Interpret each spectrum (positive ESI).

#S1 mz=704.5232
81.071 11
83.087 6
95.087 13
97.103 4
109.103 7
121.103 3
123.119 3
135.119 4
294.285 4
563.407 3
563.514 100 C33H72O4P+
-> The ion is C38H75NO8P+. (p = 0.91). RT = 8.7 min

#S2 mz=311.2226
67.055 32 C5H7+
79.055 4 C6H7+
81.070 12 C6H9+
83.086 11 C6H11+
85.102 20 C6H13+
93.070 6 C7H9+
95.086 14 C7H11+
107.086 6 C8H11+
109.102 100 C8H13+
113.097 5 C7H13O+
119.086 3
121.102 4
181.124 4
185.119 4
-> The ion is C18H31O4+. (p = 0.96). RT = 8.7 min

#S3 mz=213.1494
55.018 36 C3H3O+
55.054 100 C4H7+
57.070 24 C4H9+
67.054 80 C5H7+
69.070 81 C5H9+
71.049 16 C4H7O+
79.054 41 C6H7+
81.070 98 C6H9+
83.049 17 C5H7O+
91.054 24 C7H7+
93.070 56 C7H9+
95.085 77 C7H11+
97.028 15 C5H5O2+
97.065 90 C6H9O+
99.044 16 C5H7O2+
105.070 19 C8H9+
107.086 35 C8H11+
109.101 19 C8H13+
121.101 20 C9H13+ loss of C3H8O3
133.101 14 C10H13+ loss of C2H8O3
143.034 31
195.138 24 C12H19O2+ loss of H2O
-> The ion is C12H21O3+. (p = 1.00). RT = 8.7 min

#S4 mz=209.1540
55.054 56 C4H7+
57.070 20 C4H9+
67.054 63 C5H7+
69.070 27 C5H9+
79.054 72 C6H7+
81.070 70 C6H9+
91.054 48 C7H7+
93.070 100 C7H9+
95.049 20 C6H7O+
95.085 49 C7H11+
105.070 53 C8H9+
107.085 78 C8H11+
109.065 18 C7H9O+
109.101 21 C8H13+
117.959 50
119.086 33 C9H11+ loss of C4H10O2
121.101 28 C9H13+ loss of C4H8O2
131.086 29 C10H11+ loss of C3H10O2
133.101 18 C10H13+ loss of C3H8O2
135.117 23 C10H15+ loss of C3H6O2
147.117 22 C11H15+ loss of C2H6O2
209.154 47 C13H21O2+ precursor
-> The ion is C13H21O2+. (p = 1.00). RT = 8.7 min

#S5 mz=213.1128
55.018 49 C3H3O+
55.054 95 C4H7+
57.070 27 C4H9+
67.054 88 C5H7+
69.070 100 C5H9+
71.049 17 C4H7O+
79.054 45 C6H7+
81.070 100 C6H9+
83.049 20 C5H7O+
91.054 25 C7H7+
93.070 54 C7H9+
95.085 87 C7H11+
97.028 17 C5H5O2+
97.065 94 C6H9O+
99.044 17 C5H7O2+
105.070 19 C8H9+
107.085 39 C8H11+
109.101 23 C8H13+
121.101 21 C9H13+ loss of C2H4O4
133.101 18 C10H13+ loss of CH4O4
143.034 36 C6H7O4+ loss of C5H10
195.138 26
-> The ion is C11H17O4+. (p = 1.00). RT = 8.7 min

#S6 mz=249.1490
55.054 37 C4H7+
67.054 30 C5H7+
71.049 12 C4H7O+
79.054 17 C6H7+
81.070 30 C6H9+
83.049 100 C5H7O+
91.054 17 C7H7+
93.070 15 C7H9+
95.049 10 C6H7O+
95.086 9 C7H11+
99.044 28 C5H7O2+
105.070 16 C8H9+
107.086 9 C8H11+
109.065 9 C7H9O+
109.101 14 C8H13+
127.039 17 C6H7O3+
131.086 7 C10H11+
133.101 32 C10H13+
151.112 28 C10H15O+ loss of C5H6O2
153.055 10 C8H9O3+ loss of C7H12
193.087 18 C11H13O3+ loss of C4H8
249.150 10 C15H21O3+ precursor
-> The ion is C15H21O3+. (p = 1.00). RT = 8.7 min

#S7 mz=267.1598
55.054 12 C4H7+
57.070 100 C4H9+
67.054 32 C5H7+
79.054 21 C6H7+
81.070 50 C6H9+
83.049 15 C5H7O+
85.064 13 C5H9O+
91.054 15 C7H7+
93.070 16 C7H9+
95.049 12 C6H7O+
95.085 14 C7H11+
99.044 16 C5H7O2+
105.070 12 C8H9+
107.085 10 C8H11+
119.085 13 C9H11+
123.117 9 C9H15+
133.101 13 C10H13+
151.112 99 C10H15O+
177.127 13 C12H17O+ loss of C3H6O3
183.102 15 C10H15O3+ loss of C5H8O
205.122 19 C13H17O2+ loss of C2H6O2
249.149 39 C15H21O3+ loss of H2O
-> The ion is C15H23O4+. (p = 1.00). RT = 8.7 min

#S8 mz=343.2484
67.054 41 C5H7+
69.070 14 C5H9+
79.054 17 C6H7+
81.070 72 C6H9+
93.070 26 C7H9+
95.085 100 C7H11+
99.044 14 C5H7O2+
105.070 19 C8H9+
107.085 26 C8H11+
109.101 77 C8H13+
119.085 20 C9H11+
121.101 28 C9H13+
123.117 30 C9H15+
133.101 17 C10H13+
135.117 22 C10H15+
145.101 18 C11H13+
155.107 23 C9H15O2+
161.096 15 C11H13O+
173.133 16 C13H17+
181.123 14 C11H17O2+
240.233 15
325.238 16 C19H33O4+ loss of H2O
-> Likely formula C19H34O5 ([M+H]+, ion C19H35O5+). (p = 0.80). RT = 8.7 min

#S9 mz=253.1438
55.054 79 C4H7+
57.033 19 C3H5O+
57.070 66 C4H9+
67.054 38 C5H7+
69.033 100 C4H5O+
69.070 37 C5H9+
71.085 18 C5H11+
79.054 29 C6H7+
81.070 36 C6H9+
83.049 50 C5H7O+
83.085 14 C6H11+
91.054 18 C7H7+
93.070 34 C7H9+
95.049 16 C6H7O+
95.085 36 C7H11+
105.070 19 C8H9+
107.086 19 C8H11+
109.101 20 C8H13+
113.023 87 C5H5O3+
119.086 17 C9H11+
161.133 18 C12H17+ loss of C2H4O4
225.149 33 C13H21O3+ loss of CO
-> The ion is C14H21O4+. (p = 1.00). RT = 8.8 min

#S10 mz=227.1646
55.054 93 C4H7+
57.070 30 C4H9+
67.054 100 C5H7+
69.070 69 C5H9+
79.054 57 C6H7+
81.070 94 C6H9+
83.049 36 C5H7O+
83.085 12 C6H11+
91.054 18 C7H7+
93.070 56 C7H9+
95.049 11 C6H7O+
95.085 97 C7H11+
97.065 18 C6H9O+
105.070 16 C8H9+
107.086 58 C8H11+
109.101 36 C8H13+
111.080 15 C7H11O+
121.101 19 C9H13+
153.091 12 C9H13O2+ loss of C4H10O
171.102 11 C9H15O3+ loss of C4H8
209.154 15 C13H21O2+ loss of H2O
227.165 18 C13H23O3+ precursor
-> Likely formula C13H22O3 ([M+H]+, ion C13H23O3+). (p = 0.87). RT = 8.8 min

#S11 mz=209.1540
55.054 57 C4H7+
57.070 17 C4H9+
67.054 60 C5H7+
69.070 29 C5H9+
79.054 73 C6H7+
81.070 68 C6H9+
91.054 52 C7H7+
93.070 100 C7H9+
95.049 19 C6H7O+
95.086 44 C7H11+
105.070 52 C8H9+
107.086 70 C8H11+
109.065 18 C7H9O+
109.101 18 C8H13+
117.960 67
119.086 35 C9H11+ loss of C4H10O2
121.101 28 C9H13+ loss of C4H8O2
131.086 24 C10H11+ loss of C3H10O2
133.101 19 C10H13+ loss of C3H8O2
135.117 22 C10H15+ loss of C3H6O2
147.117 24 C11H15+ loss of C2H6O2
209.154 43 C13H21O2+ precursor
-> The ion is C13H21O2+. (p = 1.00). RT = 8.8 min

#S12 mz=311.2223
67.054 81 C5H7+
69.070 9 C5H9+
79.054 18 C6H7+
81.070 31 C6H9+
91.054 12 C7H7+
93.070 27 C7H9+
95.085 23 C7H11+
105.069 10 C8H9+
107.085 13 C8H11+
109.101 100 C8H13+
121.101 17 C9H13+
127.111 36 C8H15O+
141.054 9 C7H9O3+
149.096 9 C10H13O+
153.054 9 C8H9O3+
167.070 9 C9H11O3+
167.107 25 C10H15O2+
185.117 35 C10H17O3+
195.174 14 C13H23O+
209.117 51 C12H17O3+
237.112 17
293.212 13 C18H29O3+ loss of H2O
-> The ion is C18H31O4+. (p = 0.99). RT = 8.9 min

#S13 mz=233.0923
79.054 3 C6H7+
145.101 4 C11H13+ loss of CN2O3
159.055 11 C9H7N2O+ loss of C3H6O2
187.050 24 C10H7N2O2+ loss of C2H6O
205.061 50 C10H9N2O3+ loss of C2H4
215.083 4
233.092 100 C12H13N2O3+ precursor
-> nalidixic acid, CCn1cc(C(=O)O)c(=O)c2ccc(C)nc21 or a close isomer (C12H12N2O3, [M+H]+). (p = 0.96). RT = 8.9 min.
Chance of each structure for C12H12N2O3 [M+H]+: nalidixic acid, CCn1cc(C(=O)O)c(=O)c2ccc(C)nc21 0.47 | something else 0.53

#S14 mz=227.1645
55.054 89 C4H7+
57.034 11 C3H5O+
57.070 29 C4H9+
67.054 100 C5H7+
69.070 61 C5H9+
79.054 46 C6H7+
81.070 97 C6H9+
83.049 28 C5H7O+
83.086 13 C6H11+
91.054 16 C7H7+
93.070 56 C7H9+
95.086 99 C7H11+
97.065 16 C6H9O+
99.044 12 C5H7O2+
105.070 16 C8H9+
107.086 47 C8H11+
109.101 36 C8H13+
111.080 15 C7H11O+
121.101 16 C9H13+
141.091 11 C8H13O2+ loss of C5H10O
171.102 16 C9H15O3+ loss of C4H8
209.154 22 C13H21O2+ loss of H2O
-> Likely formula C13H22O3 ([M+H]+, ion C13H23O3+). (p = 0.87). RT = 8.9 min

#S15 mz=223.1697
55.054 66 C4H7+
57.070 26 C4H9+
67.054 59 C5H7+
69.070 34 C5H9+
79.054 72 C6H7+
81.070 83 C6H9+
91.054 48 C7H7+
93.070 100 C7H9+
95.085 53 C7H11+
105.070 56 C8H9+
107.085 83 C8H11+
109.065 22 C7H9O+
109.101 24 C8H13+
119.085 40 C9H11+
121.101 40 C9H13+
131.085 20
133.101 22 C10H13+ loss of C4H10O2
145.101 29 C11H13+ loss of C3H10O2
153.091 20 C9H13O2+ loss of C5H10
161.133 20 C12H17+ loss of C2H6O2
167.107 24 C10H15O2+ loss of C4H8
223.170 42 C14H23O2+ precursor
-> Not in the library, but it fragments like b-Caryophyllene oxide (C=C1CCC2OC2(C)CCC2C1CC2(C)C) offset by +1.9793 = +O -CH2. Likely C14H22O2, observed as [M+H]+. The scaffold is a hypothesis. RT = 9.0 min

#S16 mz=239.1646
55.055 67 C4H7+
57.070 54 C4H9+
67.055 51 C5H7+
69.070 32 C5H9+
71.049 24 C4H7O+
79.055 34 C6H7+
81.070 100 C6H9+
83.050 77 C5H7O+
83.086 14 C6H11+
89.060 24
91.055 16 C7H7+
93.070 35 C7H9+
94.029 19
95.050 16 C6H7O+
95.086 49 C7H11+
97.065 31 C6H9O+
105.070 16 C8H9+
107.086 18 C8H11+
121.102 14 C9H13+
123.118 44 C9H15+
127.040 18 C6H7O3+
239.167 37 C14H23O3+ precursor
-> The ion is C14H23O3+. (p = 1.00). RT = 9.0 min

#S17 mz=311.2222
67.054 27 C5H7+
69.070 4 C5H9+
79.054 12 C6H7+
81.070 100 C6H9+
83.085 3
91.054 4
93.070 8 C7H9+
95.085 10 C7H11+
97.076 7
97.101 7 C7H13+
107.086 3
109.101 8 C8H13+
123.117 89 C9H15+
153.055 3
153.091 4 C9H13O2+
171.102 8 C9H15O3+
209.118 10 C12H17O3+
311.224 3 C18H31O4+ precursor
-> The ion is C18H31O4+. (p = 1.00). RT = 9.0 min

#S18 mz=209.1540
55.054 59 C4H7+
57.070 21 C4H9+
67.054 59 C5H7+
69.070 28 C5H9+
79.054 68 C6H7+
81.070 70 C6H9+
83.049 20 C5H7O+
91.054 52 C7H7+
93.070 100 C7H9+
95.049 23 C6H7O+
95.085 52 C7H11+
100.957 20
105.070 62 C8H9+
107.085 78 C8H11+
109.101 18 C8H13+
117.960 99
119.086 39 C9H11+ loss of C4H10O2
121.101 28 C9H13+ loss of C4H8O2
131.086 27 C10H11+ loss of C3H10O2
135.117 19 C10H15+ loss of C3H6O2
147.117 26 C11H15+ loss of C2H6O2
209.154 45 C13H21O2+ precursor
-> The ion is C13H21O2+. (p = 1.00). RT = 9.0 min

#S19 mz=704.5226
81.071 11
83.087 6
95.087 13
97.103 4
109.103 7
121.103 4
135.119 4
294.285 4
563.406 3
563.515 100 C33H72O4P+
-> The ion is C38H75NO8P+. Class: Glycerophospholipids. (p = 0.91). RT = 9.0 min

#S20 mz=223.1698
55.054 82 C4H7+
57.070 30 C4H9+
67.054 59 C5H7+
69.070 41 C5H9+
79.054 74 C6H7+
81.070 80 C6H9+
91.054 49 C7H7+
93.070 100 C7H9+
95.085 52 C7H11+
105.070 59 C8H9+
107.086 80 C8H11+
109.065 29 C7H9O+
109.101 25 C8H13+
119.086 52 C9H11+
121.101 41 C9H13+
131.085 23
133.101 23 C10H13+ loss of C4H10O2
139.039 26
145.101 29 C11H13+ loss of C3H10O2
161.133 24 C12H17+ loss of C2H6O2
167.107 23 C10H15O2+ loss of C4H8
223.170 51 C14H23O2+ precursor
-> The ion is C14H23O2+. (p = 1.00). RT = 9.0 min

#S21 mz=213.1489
55.018 36 C3H3O+
55.054 93 C4H7+
57.070 24 C4H9+
67.054 81 C5H7+
69.033 19 C4H5O+
69.070 91 C5H9+
71.049 17 C4H7O+
79.054 47 C6H7+
81.070 100 C6H9+
83.049 23 C5H7O+
91.054 23 C7H7+
93.070 59 C7H9+
95.085 88 C7H11+
97.028 14 C5H5O2+
97.065 83 C6H9O+
99.044 16 C5H7O2+
105.070 17 C8H9+
107.085 42 C8H11+
109.101 21 C8H13+
121.101 19 C9H13+ loss of C3H8O3
143.034 28
195.138 19 C12H19O2+ loss of H2O
-> The ion is C12H21O3+. (p = 1.00). RT = 9.0 min

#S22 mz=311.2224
59.049 5 C3H7O+
67.054 42 C5H7+
71.085 4
79.054 10 C6H7+
81.070 100 C6H9+
93.070 8 C7H9+
95.085 7 C7H11+
97.101 4 C7H13+
123.117 51 C9H15+
153.055 3
153.091 5 C9H13O2+
171.102 7 C9H15O3+
-> The ion is C18H31O4+. (p = 1.00). RT = 9.0 min

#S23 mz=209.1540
55.054 62 C4H7+
57.070 23 C4H9+
67.054 62 C5H7+
69.070 28 C5H9+
79.054 73 C6H7+
81.070 68 C6H9+
91.054 54 C7H7+
93.070 100 C7H9+
95.049 22 C6H7O+
95.085 50 C7H11+
105.070 53 C8H9+
107.085 79 C8H11+
109.065 19 C7H9O+
109.101 20 C8H13+
117.960 45
119.086 37 C9H11+ loss of C4H10O2
121.101 30 C9H13+ loss of C4H8O2
131.086 24 C10H11+ loss of C3H10O2
133.101 21 C10H13+ loss of C3H8O2
135.117 22 C10H15+ loss of C3H6O2
147.117 27 C11H15+ loss of C2H6O2
209.154 46 C13H21O2+ precursor
-> The ion is C13H21O2+. (p = 1.00). RT = 9.1 min

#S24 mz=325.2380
67.055 52 C5H7+
69.070 8 C5H9+
79.055 5 C6H7+
81.070 25 C6H9+
83.086 8 C6H11+
85.102 11 C6H13+
91.055 4 C7H7+
93.070 8 C7H9+
95.086 15 C7H11+
97.102 4 C7H13+
107.086 7 C8H11+
109.102 100 C8H13+
119.086 4
121.102 6 C9H13+
123.118 7
133.102 3
135.118 4
181.124 4
199.135 4
-> The ion is C19H33O4+. (p = 1.00). RT = 9.1 min

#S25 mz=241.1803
55.055 79 C4H7+
57.070 34 C4H9+
67.055 93 C5H7+
69.034 15 C4H5O+
69.070 56 C5H9+
79.055 41 C6H7+
81.070 97 C6H9+
83.050 20 C5H7O+
83.086 23 C6H11+
91.055 15 C7H7+
93.070 55 C7H9+
95.086 100 C7H11+
99.045 15 C5H7O2+
105.071 16 C8H9+
107.086 42 C8H11+
109.102 42 C8H13+
119.086 13 C9H11+
121.102 28 C9H13+
141.092 14
167.108 22
171.103 18
223.172 20
-> The ion is C14H25O3+. (p = 1.00). RT = 9.1 min

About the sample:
Species: Streptomyces coelicolor
MS platform: Orbitrap ID-X
Study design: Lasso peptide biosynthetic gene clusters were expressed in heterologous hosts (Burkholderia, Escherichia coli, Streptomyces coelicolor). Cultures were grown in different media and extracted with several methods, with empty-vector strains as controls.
Run details: extract: ethyl acetate; method: Orbitrap ID-X LC-MS/MS
Study: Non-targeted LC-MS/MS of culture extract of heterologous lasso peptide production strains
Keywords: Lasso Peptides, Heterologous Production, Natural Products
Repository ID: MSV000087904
